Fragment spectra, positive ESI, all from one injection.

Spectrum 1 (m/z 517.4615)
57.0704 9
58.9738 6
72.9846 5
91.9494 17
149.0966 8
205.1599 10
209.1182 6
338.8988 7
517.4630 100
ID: Not annotated. Eluted at 964 s. Collision energy 27.5.

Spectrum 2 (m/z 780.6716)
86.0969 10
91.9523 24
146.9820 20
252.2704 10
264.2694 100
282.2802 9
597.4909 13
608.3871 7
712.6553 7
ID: Likely formula C47H91NO8 ([M+H-H2O]+, ion C47H90NO7+). (p = 0.95). Eluted at 957 s. Collision energy 27.5.
Peaks: 86.0969: C5H12N+ | 252.2704: C17H34N+ | 264.2694: C18H34N+ | 282.2802: C18H36NO+

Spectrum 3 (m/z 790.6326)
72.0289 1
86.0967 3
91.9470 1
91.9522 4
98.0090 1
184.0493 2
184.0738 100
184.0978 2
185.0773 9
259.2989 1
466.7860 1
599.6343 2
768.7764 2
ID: Composition C44H89NO8P+; not identified further. (p = 1.00). Eluted at 955 s. Collision energy 27.5.
Peaks: 184.0738: C5H15NO4P+

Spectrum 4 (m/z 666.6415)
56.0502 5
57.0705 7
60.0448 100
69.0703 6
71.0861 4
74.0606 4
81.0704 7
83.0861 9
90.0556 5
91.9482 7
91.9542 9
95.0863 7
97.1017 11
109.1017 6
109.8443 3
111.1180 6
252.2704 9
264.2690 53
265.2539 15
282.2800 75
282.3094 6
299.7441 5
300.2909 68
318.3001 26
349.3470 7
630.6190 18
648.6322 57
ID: Likely formula C42H83NO4 ([M+H]+, ion C42H84NO4+). (p = 0.96). Eluted at 942 s. Collision energy 27.5.
Peaks: 56.0502: C3H6N+ | 57.0705: C4H9+ | 60.0448: C2H6NO+ | 69.0703: C5H9+ | 71.0861: C5H11+ | 74.0606: C3H8NO+ | 81.0704: C6H9+ | 83.0861: C6H11+ | 90.0556: C3H8NO2+ | 95.0863: C7H11+ | 97.1017: C7H13+ | 109.1017: C8H13+ | 111.1180: C8H15+ | 252.2704: C17H34N+ | 264.2690: C18H34N+ | 265.2539: C18H33O+ | 282.2800: C18H36NO+ | 300.2909: C18H38NO2+ | 318.3001: C18H40NO3+ | 349.3470: C24H45O+ | 630.6190: C42H80NO2+ (loss of 2 H2O) | 648.6322: C42H82NO3+ (loss of H2O)

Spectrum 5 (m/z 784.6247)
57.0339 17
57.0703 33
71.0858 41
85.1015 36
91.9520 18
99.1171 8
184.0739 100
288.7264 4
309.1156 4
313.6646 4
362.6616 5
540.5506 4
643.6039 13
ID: Formula only (level 4): ion C45H87NO7P+; adduct uncertain. Eluted at 947 s. Collision energy 27.5.
Peaks: 57.0339: C3H5O+ | 57.0703: C4H9+ | 71.0858: C5H11+ | 85.1015: C6H13+ | 99.1171: C7H15+ | 184.0739: C5H15NO4P+ | 540.5506: C38H70N+ | 643.6039: C43H79O3+ (loss of C2H8NO4P)

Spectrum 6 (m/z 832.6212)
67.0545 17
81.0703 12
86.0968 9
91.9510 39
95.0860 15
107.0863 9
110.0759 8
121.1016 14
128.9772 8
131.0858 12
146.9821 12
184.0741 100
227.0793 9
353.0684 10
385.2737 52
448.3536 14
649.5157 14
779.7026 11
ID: Composition C49H87NO7P+; not identified further. (p = 0.91). Eluted at 964 s. Collision energy 27.5.
Peaks: 67.0545: C5H7+ | 81.0703: C6H9+ | 86.0968: C5H12N+ | 95.0860: C7H11+ | 107.0863: C8H11+ | 121.1016: C9H13+ | 131.0858: C10H11+ | 184.0741: C5H15NO4P+ | 448.3536: C24H51NO4P+ | 649.5157: C36H74O7P+ (loss of C13H13N)

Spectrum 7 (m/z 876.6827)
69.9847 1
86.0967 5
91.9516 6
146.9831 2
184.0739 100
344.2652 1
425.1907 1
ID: [M+H]+ of PC O-44:6, C52H94NO7P. (p = 0.95). Eluted at 905 s. Collision energy 27.5.
Peaks: 86.0967: C5H12N+ | 184.0739: C5H15NO4P+

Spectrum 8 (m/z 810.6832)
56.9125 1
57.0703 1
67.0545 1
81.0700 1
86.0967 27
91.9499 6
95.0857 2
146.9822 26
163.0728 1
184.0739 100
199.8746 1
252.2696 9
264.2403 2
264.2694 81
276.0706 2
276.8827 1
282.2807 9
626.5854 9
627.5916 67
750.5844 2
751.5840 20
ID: [M+H]+ of HexCer 18:1;O2/24:1, C48H91NO8 (rule-based lipid annotation). Eluted at 920 s. Collision energy 27.5.
Peaks: 252.2696: C17H34N+ | 264.2694: C18H34N+ | 282.2807: C18H36NO+ | 627.5916: C39H79O5+ (loss of C9H13NO3)

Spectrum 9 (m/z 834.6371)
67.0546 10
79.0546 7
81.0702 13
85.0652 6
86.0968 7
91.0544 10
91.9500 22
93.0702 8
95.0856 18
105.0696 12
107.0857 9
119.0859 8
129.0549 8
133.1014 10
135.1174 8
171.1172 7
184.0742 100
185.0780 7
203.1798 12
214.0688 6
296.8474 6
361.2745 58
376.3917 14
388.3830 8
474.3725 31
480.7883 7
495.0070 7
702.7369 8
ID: Composition C49H89NO7P+; not identified further. (p = 0.93). Eluted at 973 s. Collision energy 27.5.
Peaks: 67.0546: C5H7+ | 79.0546: C6H7+ | 81.0702: C6H9+ | 85.0652: C5H9O+ | 86.0968: C5H12N+ | 91.0544: C7H7+ | 93.0702: C7H9+ | 95.0856: C7H11+ | 105.0696: C8H9+ | 107.0857: C8H11+ | 119.0859: C9H11+ | 129.0549: C6H9O3+ | 133.1014: C10H13+ | 135.1174: C10H15+ | 171.1172: C13H15+ | 184.0742: C5H15NO4P+ | 203.1798: C15H23+ | 361.2745: C23H37O3+ | 474.3725: C26H53NO4P+

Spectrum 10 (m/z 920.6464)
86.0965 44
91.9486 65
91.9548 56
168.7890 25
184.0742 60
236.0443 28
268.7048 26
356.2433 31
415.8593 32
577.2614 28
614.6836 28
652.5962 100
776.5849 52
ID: No annotation. Eluted at 933 s. Collision energy 27.5.

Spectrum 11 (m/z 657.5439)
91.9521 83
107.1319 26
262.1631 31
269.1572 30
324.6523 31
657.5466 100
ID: Unknown. Eluted at 935 s. Collision energy 27.5.

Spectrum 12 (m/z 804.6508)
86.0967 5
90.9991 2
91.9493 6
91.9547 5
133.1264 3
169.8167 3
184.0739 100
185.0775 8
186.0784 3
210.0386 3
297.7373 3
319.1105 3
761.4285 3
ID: phosphatidylcholine; PC 37:0; C45H90NO8P; [M+H]+. Eluted at 951 s. Collision energy 27.5.
Peaks: 86.0967: C5H12N+ | 184.0739: C5H15NO4P+

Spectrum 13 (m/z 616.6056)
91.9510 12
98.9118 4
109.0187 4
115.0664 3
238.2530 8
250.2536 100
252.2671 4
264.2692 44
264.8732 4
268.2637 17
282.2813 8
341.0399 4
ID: Fragments are those of a ceramide. Mass fits Cer 41:2;O2, C41H79NO3, as [M+H-H2O]+. Eluted at 951 s. Collision energy 27.5.
Peaks: 238.2530: C16H32N+ | 250.2536: C17H32N+ | 264.2692: C18H34N+ | 268.2637: C17H34NO+ | 282.2813: C18H36NO+

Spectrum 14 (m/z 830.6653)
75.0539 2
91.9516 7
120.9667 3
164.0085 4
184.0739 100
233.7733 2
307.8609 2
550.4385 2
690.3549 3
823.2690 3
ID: Fragments are those of a phosphatidylcholine. Mass fits PC 39:1, C47H92NO8P, as [M+H]+. Eluted at 953 s. Collision energy 27.5.
Peaks: 184.0739: C5H15NO4P+

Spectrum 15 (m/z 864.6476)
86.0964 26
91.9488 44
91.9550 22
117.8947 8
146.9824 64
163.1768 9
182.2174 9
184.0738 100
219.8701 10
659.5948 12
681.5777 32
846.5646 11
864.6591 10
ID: Composition C48H92NNaO8P+; not identified further. This ion alone may not settle the call. (p = 0.97). Eluted at 940 s. Collision energy 27.5.
Peaks: 86.0964: C5H12N+ | 146.9824: C2H5NaO4P+

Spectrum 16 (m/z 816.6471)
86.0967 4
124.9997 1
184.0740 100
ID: Likely formula C46H90NO8P ([M+H]+, ion C46H91NO8P+). Likely class: Glycerophospholipids. (p = 0.99). Eluted at 912 s. Collision energy 27.5.
Peaks: 86.0967: C5H12N+ | 184.0740: C5H15NO4P+

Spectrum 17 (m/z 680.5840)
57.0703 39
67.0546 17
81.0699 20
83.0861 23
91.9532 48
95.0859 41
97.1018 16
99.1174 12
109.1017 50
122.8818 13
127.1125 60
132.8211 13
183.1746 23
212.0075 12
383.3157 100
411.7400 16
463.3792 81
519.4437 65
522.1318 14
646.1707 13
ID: [M+NH4]+ of TG 38:2, C41H74O6 (rule-based lipid annotation). Eluted at 920 s. Collision energy 27.5.
Peaks: 57.0703: C4H9+ | 67.0546: C5H7+ | 81.0699: C6H9+ | 83.0861: C6H11+ | 95.0859: C7H11+ | 97.1018: C7H13+ | 99.1174: C7H15+ | 109.1017: C8H13+ | 127.1125: C8H15O+ | 183.1746: C12H23O+ | 383.3157: C23H43O4+ | 463.3792: C29H51O4+ | 519.4437: C33H59O4+ (loss of C8H19NO2)

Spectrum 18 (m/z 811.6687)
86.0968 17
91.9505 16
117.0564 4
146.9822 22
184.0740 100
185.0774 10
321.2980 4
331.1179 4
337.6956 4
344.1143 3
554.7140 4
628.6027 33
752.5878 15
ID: Composition C45H93N2NaO6P+; not identified further. This ion alone may not settle the call. (p = 0.94). Eluted at 942 s. Collision energy 27.5.
Peaks: 86.0968: C5H12N+ | 146.9822: C2H5NaO4P+

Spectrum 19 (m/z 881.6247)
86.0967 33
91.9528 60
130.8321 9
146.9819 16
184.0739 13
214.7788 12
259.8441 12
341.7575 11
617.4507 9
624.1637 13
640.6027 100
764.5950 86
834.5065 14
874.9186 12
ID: Unknown. Eluted at 964 s. Collision energy 27.5.

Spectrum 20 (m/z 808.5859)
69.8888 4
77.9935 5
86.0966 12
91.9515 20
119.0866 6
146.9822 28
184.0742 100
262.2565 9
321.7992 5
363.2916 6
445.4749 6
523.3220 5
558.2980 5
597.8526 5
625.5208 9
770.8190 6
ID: Likely formula C46H82NO8P ([M+H]+, ion C46H83NO8P+). (p = 0.96). Eluted at 922 s. Collision energy 27.5.
Peaks: 86.0966: C5H12N+ | 119.0866: C9H11+ | 184.0742: C5H15NO4P+ | 363.2916: C23H39O3+ | 445.4749: C32H61+ | 523.3220: C29H48O6P+

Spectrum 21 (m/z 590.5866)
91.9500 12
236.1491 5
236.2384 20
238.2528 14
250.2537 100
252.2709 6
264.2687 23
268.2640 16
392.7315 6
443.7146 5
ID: Likely formula C39H77NO3 ([M+H-H2O]+, ion C39H76NO2+). Likely class: Sphingolipids. (p = 0.96). Eluted at 962 s. Collision energy 27.5.
Peaks: 236.2384: C16H30N+ | 238.2528: C16H32N+ | 250.2537: C17H32N+ | 252.2709: C17H34N+ | 264.2687: C18H34N+ | 268.2640: C17H34NO+

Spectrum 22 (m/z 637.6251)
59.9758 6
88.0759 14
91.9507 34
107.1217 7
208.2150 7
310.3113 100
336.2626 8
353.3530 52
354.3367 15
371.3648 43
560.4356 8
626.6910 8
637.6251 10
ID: Likely formula C40H80N2O3 ([M+H]+, ion C40H81N2O3+). Likely class: Fatty Acyls. (p = 0.94). Eluted at 910 s. Collision energy 27.5.
Peaks: 88.0759: C4H10NO+ | 310.3113: C20H40NO+ | 353.3530: C22H45N2O+ | 354.3367: C22H44NO2+ | 371.3648: C22H47N2O2+ | 637.6251: C40H81N2O3+ (precursor)
Possible structures for C40H80N2O3 [M+H]+ (probability): CCCCCCCCCCCCCCCCCC(=O)NCCN(CCO)C(=O)CCCCCCCCCCCCCCCCC (0.45) | CCCCCCCCCCCCCCCCCC(=O)OCCN(CCN)C(=O)CCCCCCCCCCCCCCCCC (in silico) (0.08) | none of these (0.47)

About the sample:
Mass spectrometer: Thermo Q Exactive Orbitrap
Study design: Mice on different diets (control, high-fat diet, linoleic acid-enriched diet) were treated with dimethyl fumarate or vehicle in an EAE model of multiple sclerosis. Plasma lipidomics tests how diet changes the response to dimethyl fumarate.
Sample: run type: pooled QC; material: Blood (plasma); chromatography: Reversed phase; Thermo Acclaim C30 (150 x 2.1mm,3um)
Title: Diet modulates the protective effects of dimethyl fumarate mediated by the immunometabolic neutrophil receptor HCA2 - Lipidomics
